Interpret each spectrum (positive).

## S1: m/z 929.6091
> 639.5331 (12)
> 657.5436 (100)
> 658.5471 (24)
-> No confident match or formula. Retention 380 s.

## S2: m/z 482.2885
> 101.0597 (4) [C5H9O2+]
> 113.0597 (5) [C6H9O2+]
> 117.0548 (100) [C5H9O3+]
> 123.0807 (6) [C8H11O+]
> 155.0106 (62) [C3H8O5P+]
> 173.0211 (16) [C3H10O6P+]
> 197.0212 (66) [C5H10O6P+]
> 231.2110 (8) [C17H27+]
> 240.0632 (6) [C7H15NO6P+]
> 249.2215 (22) [C17H29O+]
> 323.2576 (7) [C20H35O3+]
> 341.2692 (39) [C20H37O4+]
> 342.2724 (5)
> 403.2239 (8) [C20H36O6P+ (C2H9NO2 lost)]
-> Composition C22H45NO8P+; not identified further. Likely class: Glycerophospholipids. Retention 394 s.

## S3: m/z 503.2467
> 187.0582 (6) [C6H12NaO5+]
> 211.1306 (11) [C10H20NaO3+]
> 315.1055 (100) [C12H20NaO8+]
> 316.1080 (8)
> 333.1163 (18) [C12H22NaO9+]
> 503.2471 (72) [C22H40NaO11+ (precursor)]
-> C22H40NaO11+; most likely C22H40O11 as [M+Na]+. No structure assigned. Likely class: Fatty Acyls. Retention 292 s.
Candidates for C22H40O11 [M+Na]+, with the chance of each: CCCCCCCC(CC(=O)O)OC1OC(C)C(O)C(OC2OC(C)C(O)C(O)C2O)C1O: 0.13 | CCCCCCCC(CC(=O)O)OC1OC(C)C(O)C(O)C1OC1OC(C)C(O)C(O)C1O: 0.12 | other: 0.75

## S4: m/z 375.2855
> 100.1122 (5) [C6H14N+]
> 118.1227 (61) [C6H16NO+]
> 169.1337 (43) [C9H17N2O+]
> 187.1442 (6) [C9H19N2O2+]
> 211.1442 (5)
> 212.1646 (5) [C12H22NO2+]
> 230.1753 (9) [C12H24NO3+]
> 321.2542 (8) [C19H33N2O2+ (3 H2O lost)]
> 339.2646 (100) [C19H35N2O3+ (2 H2O lost)]
> 340.2680 (12)
-> C19H39N2O5+; most likely C19H38N2O5 as [M+H]+. No structure assigned. Likely class: Carboxylic acids and derivatives. Retention 333 s.
Candidates for C19H38N2O5 [M+H]+, with the chance of each: CCCCCCCC(O)CC(=O)NC(CO)C(=O)NC(CO)CC(C)C: 0.44 | other: 0.56

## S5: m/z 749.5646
> 118.1227 (42) [C6H16NO+]
> 169.1337 (9) [C9H17N2O+]
> 230.1752 (4) [C12H24NO3+]
> 258.1701 (5) [C13H24NO4+]
> 339.2646 (100) [C19H35N2O3+]
> 340.2679 (14)
-> Composition C38H77N4O10+; not identified further. Likely class: Carboxylic acids and derivatives. Retention 327 s.
Candidates for C19H38N2O5 [2M+H]+, with the chance of each: CCCCCCCC(O)CC(=O)NC(CO)C(=O)NC(CO)CC(C)C: 0.30 | other: 0.70

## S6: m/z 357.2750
> 118.1227 (10) [C6H16NO+]
> 128.1071 (5) [C7H14NO+]
> 169.1337 (85) [C9H17N2O+]
> 170.1370 (5)
> 211.1443 (10) [C11H19N2O2+]
> 229.1549 (5) [C11H21N2O3+]
> 321.2540 (16) [C19H33N2O2+ (2 H2O lost)]
> 339.2646 (100) [C19H35N2O3+ (H2O lost)]
> 340.2680 (15)
-> C19H37N2O4+; most likely C19H36N2O4 as [M+H]+. No structure assigned. Likely class: Carboxylic acids and derivatives. Retention 321 s.

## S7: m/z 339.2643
> 123.0805 (5) [C8H11O+]
> 169.1337 (100) [C9H17N2O+]
> 170.1370 (5)
> 209.0786 (5)
> 211.1444 (8) [C11H19N2O2+]
> 321.2537 (13) [C19H33N2O2+ (H2O lost)]
> 322.2384 (5) [C19H32NO3+ (NH3 lost)]
> 339.2648 (56) [C19H35N2O3+ (precursor)]
-> Composition C19H35N2O3+; not identified further. Retention 331 s.

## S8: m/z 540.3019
> 111.0442 (23) [C6H7O2+]
> 127.0390 (7) [C6H7O3+]
> 129.0547 (16) [C6H9O3+]
> 171.0654 (100) [C8H11O4+]
> 172.0688 (5)
> 187.0604 (6) [C8H11O5+]
> 189.0759 (37) [C8H13O5+]
-> C24H46NO12+; most likely C24H42O12 as [M+NH4]+. No structure assigned. Retention 310 s.

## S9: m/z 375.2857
> 100.1121 (5) [C6H14N+]
> 118.1227 (62) [C6H16NO+]
> 169.1336 (47) [C9H17N2O+]
> 187.1442 (5) [C9H19N2O2+]
> 211.1442 (5)
> 212.1646 (6) [C12H22NO2+]
> 230.1752 (10) [C12H24NO3+]
> 321.2538 (8) [C19H33N2O2+ (3 H2O lost)]
> 339.2645 (100) [C19H35N2O3+ (2 H2O lost)]
> 340.2678 (12)
-> C19H39N2O5+; most likely C19H38N2O5 as [M+H]+. No structure assigned. Likely class: Carboxylic acids and derivatives. Retention 328 s.
Candidates for C19H38N2O5 [M+H]+, with the chance of each: CCCCCCCC(O)CC(=O)NC(CO)C(=O)NC(CO)CC(C)C: 0.44 | other: 0.56

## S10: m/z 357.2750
> 100.1121 (5) [C6H14N+]
> 118.1228 (11) [C6H16NO+]
> 123.0805 (6) [C8H11O+]
> 128.1069 (6) [C7H14NO+]
> 169.1338 (82) [C9H17N2O+]
> 211.1442 (8) [C11H19N2O2+]
> 212.1646 (4) [C12H22NO2+]
> 321.2541 (17) [C19H33N2O2+ (2 H2O lost)]
> 339.2647 (100) [C19H35N2O3+ (H2O lost)]
> 340.2676 (14)
-> C19H37N2O4+; most likely C19H36N2O4 as [M+H]+. No structure assigned. Likely class: Carboxylic acids and derivatives. Retention 332 s.

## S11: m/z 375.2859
> 118.1227 (36) [C6H16NO+]
> 169.1337 (41) [C9H17N2O+]
> 211.1442 (4)
> 212.1647 (5) [C12H22NO2+]
> 230.1754 (5) [C12H24NO3+]
> 321.2539 (8) [C19H33N2O2+ (3 H2O lost)]
> 339.2646 (100) [C19H35N2O3+ (2 H2O lost)]
> 340.2680 (12)
-> C19H39N2O5+; most likely C19H38N2O5 as [M+H]+. No structure assigned. Likely class: Carboxylic acids and derivatives. Retention 318 s.
Candidates for C19H38N2O5 [M+H]+, with the chance of each: CCCCCCCC(O)CC(=O)NC(CO)C(=O)NC(CO)CC(C)C: 0.44 | other: 0.56

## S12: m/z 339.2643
> 169.1337 (100) [C9H17N2O+]
> 170.1370 (6)
> 211.1444 (4) [C11H19N2O2+]
> 321.2540 (12) [C19H33N2O2+ (H2O lost)]
> 339.2646 (58) [C19H35N2O3+ (precursor)]
-> Composition C19H35N2O3+; not identified further. Retention 326 s.

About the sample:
Organism or sample type: Variovorax sp. YR634
Mass spectrometer: Q Exactive
Method: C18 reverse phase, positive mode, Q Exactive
Material: culture supernatant
Medium: R2A
Strain: Variovorax sp. YR634
Extract: methanol-water (1:1)
Data set: Populus trees 153 microbial isolates
Keywords: Populus tree, Plant-microbiome
Repository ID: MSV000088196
